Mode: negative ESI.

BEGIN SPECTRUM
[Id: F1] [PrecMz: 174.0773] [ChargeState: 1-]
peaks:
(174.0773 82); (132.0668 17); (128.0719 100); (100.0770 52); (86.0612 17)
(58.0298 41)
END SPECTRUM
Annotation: The ion is C7H12NO4-. Confidence 1.00. Energy setting: 27.5.
Peak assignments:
  58.0298 C2H4NO- loss of C5H8O3
  86.0612 C4H8NO- loss of C3H4O3
  100.0770 C5H10NO- loss of C2H2O3
  128.0719 C6H10NO2- loss of CH2O2
  132.0668 C5H10NO3- loss of C2H2O
  174.0773 precursor

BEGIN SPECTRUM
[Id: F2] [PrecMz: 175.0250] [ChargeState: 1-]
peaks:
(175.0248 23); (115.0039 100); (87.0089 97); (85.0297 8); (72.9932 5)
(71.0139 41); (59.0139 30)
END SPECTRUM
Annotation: Ascorbic acid, C6H8O6, [M-H]-, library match (level 2). SMILES O=C1OC(C(O)CO)C(O)=C1O Could also be OCC(O)c1oc(O)c(O)c1O. Energy setting: 27.5.
Peak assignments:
  59.0139 C2H3O2- loss of C4H4O4
  71.0139 C3H3O2- loss of C3H4O4
  72.9932 C2HO3- loss of C4H6O3
  85.0297 C4H5O2- loss of C2H2O4
  87.0089 C3H3O3- loss of C3H4O3
  115.0039 C4H3O4- loss of C2H4O2
  175.0248 precursor

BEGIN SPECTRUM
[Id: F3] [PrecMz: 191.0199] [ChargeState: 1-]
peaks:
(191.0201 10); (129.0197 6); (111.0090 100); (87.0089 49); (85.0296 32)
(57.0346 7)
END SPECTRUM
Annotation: Putatively Citric acid (C6H8O7, [M-H]-): O=C(O)CC(O)(CC(=O)O)C(=O)O. Energy setting: 27.5.
Peak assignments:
  57.0346 C3H5O- loss of C3H2O6
  85.0296 C4H5O2- loss of C2H2O5
  87.0089 C3H3O3- loss of C3H4O4
  111.0090 C5H3O3- loss of CH4O4
  129.0197 C5H5O4- loss of CH2O3
  191.0201 precursor

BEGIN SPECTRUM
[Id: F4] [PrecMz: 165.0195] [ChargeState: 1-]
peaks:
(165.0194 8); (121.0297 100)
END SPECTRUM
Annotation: Ion C8H5O4-, likely [M-H]- of C8H6O4; structure open. Confidence 0.97. Energy setting: 27.5.
Peak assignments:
  121.0297 C7H5O2- loss of CO2
  165.0194 precursor

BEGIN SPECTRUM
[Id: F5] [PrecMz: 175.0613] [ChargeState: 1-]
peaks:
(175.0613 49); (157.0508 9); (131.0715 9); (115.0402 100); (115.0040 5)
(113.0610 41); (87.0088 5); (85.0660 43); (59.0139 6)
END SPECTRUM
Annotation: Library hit: 2-Isopropylmalic acid; C7H12O5; [M-H]-; CC(C)C(O)(CC(=O)O)C(=O)O. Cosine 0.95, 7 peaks. Energy setting: 27.5.
Peak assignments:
  59.0139 C2H3O2- acetate or sugar cross-ring ion
  85.0660 C5H9O- loss of C2H2O4
  113.0610 C6H9O2- loss of CH2O3
  115.0402 C5H7O3- (*C(O)(C(=O)O)C(C)C)
  131.0715 C6H11O3- loss of CO2
  157.0508 C7H9O4- loss of H2O
  175.0613 precursor

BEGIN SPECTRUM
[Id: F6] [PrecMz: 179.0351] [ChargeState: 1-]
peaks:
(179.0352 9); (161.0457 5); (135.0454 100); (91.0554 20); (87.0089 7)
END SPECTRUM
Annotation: The ion is C9H7O4-. Class: Cinnamic acids and derivatives. Confidence 1.00. Energy setting: 27.5.
Peak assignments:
  87.0089 C3H3O3- loss of C6H4O
  91.0554 C7H7- loss of C2O4
  135.0454 C8H7O2- loss of CO2
  179.0352 precursor

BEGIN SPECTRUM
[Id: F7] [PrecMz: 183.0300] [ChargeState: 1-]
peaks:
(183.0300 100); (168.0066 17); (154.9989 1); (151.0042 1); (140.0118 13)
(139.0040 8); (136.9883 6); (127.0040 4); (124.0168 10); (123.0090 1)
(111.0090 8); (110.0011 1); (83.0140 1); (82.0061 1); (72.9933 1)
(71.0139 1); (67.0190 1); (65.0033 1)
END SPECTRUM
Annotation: Methylgallate, C8H8O5, [M-H]-, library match (level 2). SMILES COC(=O)c1cc(O)c(O)c(O)c1. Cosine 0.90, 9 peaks. Energy setting: 27.5.
Peak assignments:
  111.0090 C5H3O3- loss of C3H4O2
  124.0168 C6H4O3-•
  127.0040 C5H3O4- loss of C3H4O
  140.0118 C6H4O4-•
  168.0066 C7H4O5-•
  183.0300 precursor

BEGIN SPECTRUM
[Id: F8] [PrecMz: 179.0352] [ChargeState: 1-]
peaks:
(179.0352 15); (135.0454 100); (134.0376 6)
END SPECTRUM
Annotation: The ion is C9H7O4-. Confidence 1.00. Energy setting: 27.5.
Peak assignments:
  135.0454 C8H7O2- loss of CO2
  179.0352 precursor

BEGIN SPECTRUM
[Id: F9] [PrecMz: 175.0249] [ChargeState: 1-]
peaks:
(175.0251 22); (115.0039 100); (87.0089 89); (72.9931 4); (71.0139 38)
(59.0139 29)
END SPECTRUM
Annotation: Putatively Ascorbic acid (C6H8O6, [M-H]-): C(O)C(O)C1OC(=O)C(O)=C1O The spectrum does not separate it from OCC(O)c1oc(O)c(O)c1O. Energy setting: 27.5.
Peak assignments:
  59.0139 C2H3O2- loss of C4H4O4
  71.0139 C3H3O2- loss of C3H4O4
  72.9931 C2HO3- loss of C4H6O3
  87.0089 C3H3O3- loss of C3H4O3
  115.0039 C4H3O4- loss of C2H4O2
  175.0251 precursor

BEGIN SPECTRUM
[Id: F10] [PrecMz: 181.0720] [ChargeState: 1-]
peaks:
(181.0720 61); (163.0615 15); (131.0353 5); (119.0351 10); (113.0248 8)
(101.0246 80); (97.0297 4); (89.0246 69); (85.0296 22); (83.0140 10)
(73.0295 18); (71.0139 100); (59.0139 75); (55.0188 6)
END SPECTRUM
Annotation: C6H14O6, [M-H]-: Mannitol or an isomer (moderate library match). OCC(O)C(O)C(O)C(O)CO. Energy setting: 27.5.
Peak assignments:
  55.0188 C3H3O- loss of C3H10O5
  59.0139 C2H3O2- loss of C4H10O4
  71.0139 C3H3O2- loss of C3H10O4
  73.0295 C3H5O2- loss of C3H8O4
  83.0140 C4H3O2- loss of C2H10O4
  85.0296 C4H5O2- loss of C2H8O4
  89.0246 C3H5O3- loss of C3H8O3
  97.0297 C5H5O2- loss of CH8O4
  101.0246 C4H5O3- loss of C2H8O3
  113.0248 C5H5O3- loss of CH8O3
  119.0351 C4H7O4- loss of C2H6O2
  131.0353 C5H7O4- loss of CH6O2
  163.0615 C6H11O5- loss of H2O
  181.0720 precursor

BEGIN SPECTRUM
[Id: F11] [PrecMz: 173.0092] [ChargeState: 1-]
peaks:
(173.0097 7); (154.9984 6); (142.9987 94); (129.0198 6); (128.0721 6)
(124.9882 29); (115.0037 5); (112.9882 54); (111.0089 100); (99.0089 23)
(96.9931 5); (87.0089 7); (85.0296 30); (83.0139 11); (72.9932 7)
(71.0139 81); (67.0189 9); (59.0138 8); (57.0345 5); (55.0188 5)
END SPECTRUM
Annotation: C6H6O6, [M-H]-: Dehydroascorbic acid or an isomer (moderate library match). O=C1OC(C(O)CO)C(=O)C1=O. Energy setting: 27.5.
Peak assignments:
  55.0188 C3H3O- loss of C3H2O5
  57.0345 C3H5O- loss of C3O5
  59.0138 C2H3O2- loss of C4H2O4
  67.0189 C4H3O- loss of C2H2O5
  71.0139 C3H3O2- loss of C3H2O4
  72.9932 C2HO3- loss of C4H4O3
  83.0139 C4H3O2- loss of C2H2O4
  85.0296 C4H5O2- loss of C2O4
  87.0089 C3H3O3- loss of C3H2O3
  96.9931 C4HO3- loss of C2H4O3
  99.0089 C4H3O3- loss of C2H2O3
  111.0089 C5H3O3- loss of CH2O3
  112.9882 C4HO4- loss of C2H4O2
  115.0037 C4H3O4- loss of C2H2O2
  129.0198 C5H5O4- loss of CO2
  142.9987 C5H3O5- loss of CH2O
  173.0097 precursor

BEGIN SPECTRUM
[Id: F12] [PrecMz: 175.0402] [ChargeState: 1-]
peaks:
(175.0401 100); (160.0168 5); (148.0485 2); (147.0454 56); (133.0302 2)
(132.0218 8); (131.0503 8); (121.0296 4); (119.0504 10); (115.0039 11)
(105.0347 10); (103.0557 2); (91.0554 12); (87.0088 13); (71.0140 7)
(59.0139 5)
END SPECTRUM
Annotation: Formula C10H8O3 ([M-H]-), rings plus double bonds: 7. No structure assigned. Energy setting: 27.5.
Peak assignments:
  59.0139 C2H3O2- loss of C8H4O
  71.0140 C3H3O2- loss of C7H4O
  87.0088 C3H3O3- loss of C7H4
  91.0554 C7H7- loss of C3O3
  103.0557 C8H7- loss of C2O3
  105.0347 C7H5O- loss of C3H2O2
  119.0504 C8H7O- loss of C2O2
  121.0296 C7H5O2- loss of C3H2O
  131.0503 C9H7O- loss of CO2
  133.0302 C8H5O2- loss of C2H2O
  147.0454 C9H7O2- loss of CO
  175.0401 precursor

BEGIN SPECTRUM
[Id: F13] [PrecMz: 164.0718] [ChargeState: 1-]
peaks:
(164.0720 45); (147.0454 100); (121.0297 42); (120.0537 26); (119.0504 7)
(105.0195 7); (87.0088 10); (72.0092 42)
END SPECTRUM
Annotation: Formula C9H11NO2, ion [M-H]-. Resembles Phenylalanine (NC(Cc1ccccc1)C(=O)O) but not peak for peak; possibly an isomer. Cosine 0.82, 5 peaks. Energy setting: 27.5.
Peak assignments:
  72.0092 C2H2NO2- loss of C7H8
  119.0504 C8H7O- loss of CH3NO
  121.0297 C7H5O2- loss of C2H5N
  147.0454 C9H7O2- loss of NH3
  164.0720 precursor

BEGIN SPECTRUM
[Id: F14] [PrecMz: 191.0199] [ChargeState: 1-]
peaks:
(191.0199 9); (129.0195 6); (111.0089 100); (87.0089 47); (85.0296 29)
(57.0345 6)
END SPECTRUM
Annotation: Putatively Citric acid (C6H8O7, [M-H]-): O=C(O)CC(O)(CC(=O)O)C(=O)O. Energy setting: 27.5.
Peak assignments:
  57.0345 C3H5O- loss of C3H2O6
  85.0296 C4H5O2- loss of C2H2O5
  87.0089 C3H3O3- loss of C3H4O4
  111.0089 C5H3O3- loss of CH4O4
  129.0195 C5H5O4- loss of CH2O3
  191.0199 precursor

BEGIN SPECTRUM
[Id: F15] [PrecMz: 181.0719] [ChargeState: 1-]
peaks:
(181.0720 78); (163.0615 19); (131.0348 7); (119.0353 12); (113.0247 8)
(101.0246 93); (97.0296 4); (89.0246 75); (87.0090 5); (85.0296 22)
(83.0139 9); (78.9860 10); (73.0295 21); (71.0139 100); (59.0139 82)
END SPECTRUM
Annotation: C6H14O6, [M-H]-: Mannitol or an isomer (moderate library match). OCC(O)C(O)C(O)C(O)CO. Energy setting: 27.5.
Peak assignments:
  59.0139 C2H3O2- loss of C4H10O4
  71.0139 C3H3O2- loss of C3H10O4
  73.0295 C3H5O2- loss of C3H8O4
  83.0139 C4H3O2- loss of C2H10O4
  85.0296 C4H5O2- loss of C2H8O4
  87.0090 C3H3O3- loss of C3H10O3
  89.0246 C3H5O3- loss of C3H8O3
  97.0296 C5H5O2- loss of CH8O4
  101.0246 C4H5O3- loss of C2H8O3
  113.0247 C5H5O3- loss of CH8O3
  119.0353 C4H7O4- loss of C2H6O2
  131.0348 C5H7O4- loss of CH6O2
  163.0615 C6H11O5- loss of H2O
  181.0720 precursor

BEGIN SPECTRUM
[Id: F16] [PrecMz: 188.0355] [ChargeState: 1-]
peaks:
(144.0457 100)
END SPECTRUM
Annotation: Ion C10H6NO3-, likely [M-H]- of C10H7NO3; structure open. Confidence 0.99. Energy setting: 27.5.
Peak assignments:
  144.0457 C9H6NO- loss of CO2
Candidates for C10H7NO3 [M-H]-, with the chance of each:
  0.36 Kynurenic acid, O=C(O)c1cc(=O)c2ccccc2[nH]1
  0.04 4-oxo-1H-quinoline-3-carboxylic acid, O=C(O)c1cnc2ccccc2c1O
  0.60 none of these

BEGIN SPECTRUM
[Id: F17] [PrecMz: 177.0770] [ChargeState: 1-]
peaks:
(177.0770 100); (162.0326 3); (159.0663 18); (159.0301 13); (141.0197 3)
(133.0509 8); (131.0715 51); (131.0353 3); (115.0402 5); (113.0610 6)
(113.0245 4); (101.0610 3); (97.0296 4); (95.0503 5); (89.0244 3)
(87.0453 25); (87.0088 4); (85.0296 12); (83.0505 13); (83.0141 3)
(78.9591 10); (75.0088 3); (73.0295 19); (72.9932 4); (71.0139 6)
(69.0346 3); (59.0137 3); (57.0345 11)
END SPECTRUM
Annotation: The ion is C7H13O5-. Confidence 0.99. Energy setting: 27.5.
Peak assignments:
  57.0345 C3H5O- loss of C4H8O4
  59.0137 C2H3O2- loss of C5H10O3
  69.0346 C4H5O- loss of C3H8O4
  71.0139 C3H3O2- loss of C4H10O3
  72.9932 C2HO3- loss of C5H12O2
  73.0295 C3H5O2- loss of C4H8O3
  75.0088 C2H3O3- loss of C5H10O2
  83.0141 C4H3O2- loss of C3H10O3
  83.0505 C5H7O- loss of C2H6O4
  85.0296 C4H5O2- loss of C3H8O3
  87.0088 C3H3O3- loss of C4H10O2
  87.0453 C4H7O2- loss of C3H6O3
  89.0244 C3H5O3- loss of C4H8O2
  95.0503 C6H7O- loss of CH6O4
  97.0296 C5H5O2- loss of C2H8O3
  101.0610 C5H9O2- loss of C2H4O3
  113.0245 C5H5O3- loss of C2H8O2
  113.0610 C6H9O2- loss of CH2O2 + H2O
  115.0402 C5H7O3- loss of C2H6O2
  131.0353 C5H7O4- loss of C2H6O
  131.0715 C6H11O3- loss of CH2O2
  133.0509 C5H9O4- loss of C2H4O
  159.0663 C7H11O4- loss of H2O
  177.0770 precursor

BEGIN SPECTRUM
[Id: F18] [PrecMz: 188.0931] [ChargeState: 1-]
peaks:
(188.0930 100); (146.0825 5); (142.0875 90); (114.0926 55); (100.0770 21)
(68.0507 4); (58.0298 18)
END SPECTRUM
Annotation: The ion is C8H14NO4-. Confidence 1.00. Energy setting: 27.5.
Peak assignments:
  58.0298 C2H4NO- loss of C6H10O3
  68.0507 C4H6N- loss of C4H8O4
  100.0770 C5H10NO- loss of C3H4O3
  114.0926 C6H12NO- loss of C2H2O3
  142.0875 C7H12NO2- loss of CH2O2
  146.0825 C6H12NO3- loss of C2H2O
  188.0930 precursor

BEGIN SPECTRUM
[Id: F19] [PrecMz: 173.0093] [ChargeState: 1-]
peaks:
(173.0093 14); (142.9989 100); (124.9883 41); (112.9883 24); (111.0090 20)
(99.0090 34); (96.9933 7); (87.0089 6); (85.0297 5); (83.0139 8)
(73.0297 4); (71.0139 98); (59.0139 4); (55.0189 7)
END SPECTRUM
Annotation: Dehydroascorbic acid, C6H6O6, [M-H]-, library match (level 2). SMILES O=C1OC(C(O)CO)C(=O)C1=O. Energy setting: 27.5.
Peak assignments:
  55.0189 C3H3O- loss of C3H2O5
  59.0139 C2H3O2- acetate or sugar cross-ring ion
  71.0139 C3H3O2- loss of C3H2O4
  73.0297 C3H5O2- loss of C3O4
  83.0139 C4H3O2- loss of C2H2O4
  85.0297 C4H5O2- loss of C2O4
  87.0089 C3H3O3- loss of C3H2O3
  96.9933 C4HO3- loss of C2H4O3
  99.0090 C4H3O3- loss of C2H2O3
  111.0090 C5H3O3- loss of CH2O3
  112.9883 C4HO4- (*C1OC(=O)C(=O)C1=O)
  142.9989 C5H3O5- loss of CH2O
  173.0093 precursor

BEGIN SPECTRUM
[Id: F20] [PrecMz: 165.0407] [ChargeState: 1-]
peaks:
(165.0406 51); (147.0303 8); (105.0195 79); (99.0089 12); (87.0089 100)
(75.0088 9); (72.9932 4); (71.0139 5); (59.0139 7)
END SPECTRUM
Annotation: The ion is C5H9O6-. Confidence 1.00. Energy setting: 27.5.
Peak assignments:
  59.0139 C2H3O2- loss of C3H6O4
  71.0139 C3H3O2- loss of C2H6O4
  72.9932 C2HO3- loss of C3H8O3
  75.0088 C2H3O3- loss of C3H6O3
  87.0089 C3H3O3- loss of C2H6O3
  99.0089 C4H3O3- loss of CH6O3
  105.0195 C3H5O4- loss of C2H4O2
  147.0303 C5H7O5- loss of H2O
  165.0406 precursor

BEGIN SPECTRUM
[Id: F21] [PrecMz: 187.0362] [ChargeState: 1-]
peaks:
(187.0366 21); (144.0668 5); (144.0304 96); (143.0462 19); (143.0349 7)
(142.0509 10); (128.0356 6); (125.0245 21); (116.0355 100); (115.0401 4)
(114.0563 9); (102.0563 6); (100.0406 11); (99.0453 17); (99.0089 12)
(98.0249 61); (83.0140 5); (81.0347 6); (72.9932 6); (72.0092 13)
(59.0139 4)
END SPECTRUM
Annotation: Ion C6H7N2O5-, likely [M-H]- of C6H8N2O5; structure open. Confidence 0.94. Energy setting: 27.5.
Peak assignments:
  59.0139 C2H3O2- loss of C4H4N2O3
  72.0092 C2H2NO2- loss of C4H5NO3
  72.9932 C2HO3- loss of C4H6N2O2
  81.0347 C5H5O- loss of CH2N2O4
  83.0140 C4H3O2- loss of C2H4N2O3
  98.0249 C4H4NO2- loss of C2H3NO3
  99.0089 C4H3O3- loss of C2H4N2O2
  99.0453 C5H7O2- loss of CN2O3
  100.0406 C4H6NO2- loss of C2HNO3
  115.0401 C5H7O3- loss of CN2O2
  116.0355 C4H6NO3- loss of C2HNO2
  128.0356 C5H6NO3- loss of CHNO2
  143.0462 C5H7N2O3- loss of CO2
  144.0304 C5H6NO4- loss of HNCO
  187.0366 precursor
Candidates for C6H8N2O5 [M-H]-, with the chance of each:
  0.11 O=C1NC(=O)C(CC(O)C(=O)O)N1 (in silico)
  0.09 2-amino-3-(2,4-dioxo-1,3-oxazolidin-5-yl)propanoic acid, NC(CC1OC(=O)NC1=O)C(=O)O
  0.08 3-[(4S)-4-hydroxy-2,5-dioxoimidazolidin-4-yl]propanoic acid, O=C(O)CCC1(O)NC(=O)NC1=O
  0.72 none of these

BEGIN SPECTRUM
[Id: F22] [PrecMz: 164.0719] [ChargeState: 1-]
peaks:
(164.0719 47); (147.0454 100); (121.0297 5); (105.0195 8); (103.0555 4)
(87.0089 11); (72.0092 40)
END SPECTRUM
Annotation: Level 2: Phenylalanine | C9H11NO2 | [M-H]- | NC(Cc1ccccc1)C(=O)O. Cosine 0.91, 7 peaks. Energy setting: 27.5.
Peak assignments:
  72.0092 C2H2NO2- loss of C7H8
  147.0454 C9H7O2- loss of NH3
  164.0719 precursor

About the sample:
Organism listed for the study: Punica granatum
Mass spectrometer: Q Exactive
Project: Reference metabolome of Punica granatum, several tissues, redundant spectra removed
